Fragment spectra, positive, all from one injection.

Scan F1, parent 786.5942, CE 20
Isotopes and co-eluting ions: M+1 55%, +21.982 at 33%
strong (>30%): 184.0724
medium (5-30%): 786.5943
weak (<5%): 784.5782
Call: Level 3: PC 36:2 | C44H84NO8P | [M+H]+. Observed at 743 s.
Assigned peaks: 184.0724 = C5H15NO4P+; 786.5943 = C44H85NO8P+ (precursor)

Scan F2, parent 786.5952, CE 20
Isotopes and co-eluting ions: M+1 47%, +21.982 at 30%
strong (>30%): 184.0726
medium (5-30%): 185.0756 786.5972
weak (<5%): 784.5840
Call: [M+H]+ of PC 36:2, C44H84NO8P (rule-based lipid annotation). Observed at 740 s.
Assigned peaks: 184.0726 = C5H15NO4P+; 786.5972 = C44H85NO8P+ (precursor)

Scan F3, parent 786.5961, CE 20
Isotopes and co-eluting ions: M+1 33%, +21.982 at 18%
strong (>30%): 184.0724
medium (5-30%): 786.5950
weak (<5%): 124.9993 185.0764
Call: Level 3: PC 36:2 | C44H84NO8P | [M+H]+. Only the total of carbons and double bonds is known. Observed at 744 s.
Assigned peaks: 124.9993 = C2H6O4P+; 184.0724 = C5H15NO4P+; 786.5950 = C44H85NO8P+ (precursor)

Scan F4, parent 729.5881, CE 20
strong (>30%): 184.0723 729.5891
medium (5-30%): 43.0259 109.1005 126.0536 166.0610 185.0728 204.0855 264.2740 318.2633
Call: Lipid SM 36:2;O2 (C41H81N2O6P, [M+H]+); chains and positions are not fixed. Confidence 1.00. Observed at 744 s.
Assigned peaks: 109.1005 = C8H13+; 126.0536 = C6H8NO2+; 166.0610 = C9H10O3+•; 184.0723 = C5H15NO4P+; 729.5891 = C41H82N2O6P+ (precursor)

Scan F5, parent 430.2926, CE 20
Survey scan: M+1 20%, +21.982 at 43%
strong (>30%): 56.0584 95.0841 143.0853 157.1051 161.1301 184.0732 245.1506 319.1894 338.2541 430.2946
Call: Unassigned. Observed at 738 s.

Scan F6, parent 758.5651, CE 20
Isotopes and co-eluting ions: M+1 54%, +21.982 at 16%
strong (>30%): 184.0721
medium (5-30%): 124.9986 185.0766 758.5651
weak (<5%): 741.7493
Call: phosphatidylcholine; PC 34:2; C42H80NO8P; [M+H]+. Observed at 742 s.
Assigned peaks: 124.9986 = C2H6O4P+; 184.0721 = C5H15NO4P+; 758.5651 = C42H81NO8P+ (precursor)

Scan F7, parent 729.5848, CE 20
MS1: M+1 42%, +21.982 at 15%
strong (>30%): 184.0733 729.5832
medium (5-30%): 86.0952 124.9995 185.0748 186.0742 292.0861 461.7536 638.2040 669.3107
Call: Level 3: SM 36:2;O2 | C41H81N2O6P | [M+H]+. Only the total of carbons and double bonds is known. Observed at 744 s.
Assigned peaks: 86.0952 = C5H12N+; 124.9995 = C2H6O4P+; 184.0733 = C5H15NO4P+; 729.5832 = C41H82N2O6P+ (precursor)

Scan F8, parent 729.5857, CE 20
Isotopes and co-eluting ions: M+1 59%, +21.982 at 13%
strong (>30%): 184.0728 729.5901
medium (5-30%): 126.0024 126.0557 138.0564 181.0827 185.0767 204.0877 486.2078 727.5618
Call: Fragments are those of a sphingomyelin. Mass fits SM 36:2;O2, C41H81N2O6P, as [M+H]+. Observed at 740 s.
Assigned peaks: 184.0728 = C5H15NO4P+; 729.5901 = C41H82N2O6P+ (precursor)

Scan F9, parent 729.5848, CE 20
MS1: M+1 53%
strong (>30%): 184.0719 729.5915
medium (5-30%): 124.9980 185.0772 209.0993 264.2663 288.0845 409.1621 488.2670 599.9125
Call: sphingomyelin; SM 36:2;O2; C41H81N2O6P; [M+H]+. Observed at 743 s.
Assigned peaks: 124.9980 = C4HN2O3+; 184.0719 = C5H15NO4P+; 729.5915 = C41H82N2O6P+ (precursor)

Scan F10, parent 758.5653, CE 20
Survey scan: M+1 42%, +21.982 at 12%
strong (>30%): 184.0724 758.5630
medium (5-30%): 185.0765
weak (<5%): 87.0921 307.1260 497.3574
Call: Level 3: PC 34:2 | C42H80NO8P | [M+H]+. Observed at 743 s.
Assigned peaks: 184.0724 = C5H15NO4P+; 758.5630 = C42H81NO8P+ (precursor)

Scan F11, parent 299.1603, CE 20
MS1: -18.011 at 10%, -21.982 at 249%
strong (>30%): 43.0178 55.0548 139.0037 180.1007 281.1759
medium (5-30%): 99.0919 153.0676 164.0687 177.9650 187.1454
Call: Composition C17H24NaO3+; not identified further. Another ion of the same compound would help confirm this. Confidence 0.91. Observed at 744 s.
Assigned peaks: 43.0178 = C2H3O+; 55.0548 = C4H7+

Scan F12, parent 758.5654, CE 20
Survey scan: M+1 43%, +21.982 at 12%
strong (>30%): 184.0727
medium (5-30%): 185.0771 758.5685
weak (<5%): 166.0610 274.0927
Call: phosphatidylcholine; PC 34:2; C42H80NO8P; [M+H]+. Sum composition; the individual chains are not resolved. Observed at 743 s.
Assigned peaks: 184.0727 = C5H15NO4P+; 758.5685 = C42H81NO8P+ (precursor)

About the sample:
Sample origin: Homo sapiens
Instrument: Bruker TIMS tof MS
Material: urine
Extract: FASP residue (concentrate)
This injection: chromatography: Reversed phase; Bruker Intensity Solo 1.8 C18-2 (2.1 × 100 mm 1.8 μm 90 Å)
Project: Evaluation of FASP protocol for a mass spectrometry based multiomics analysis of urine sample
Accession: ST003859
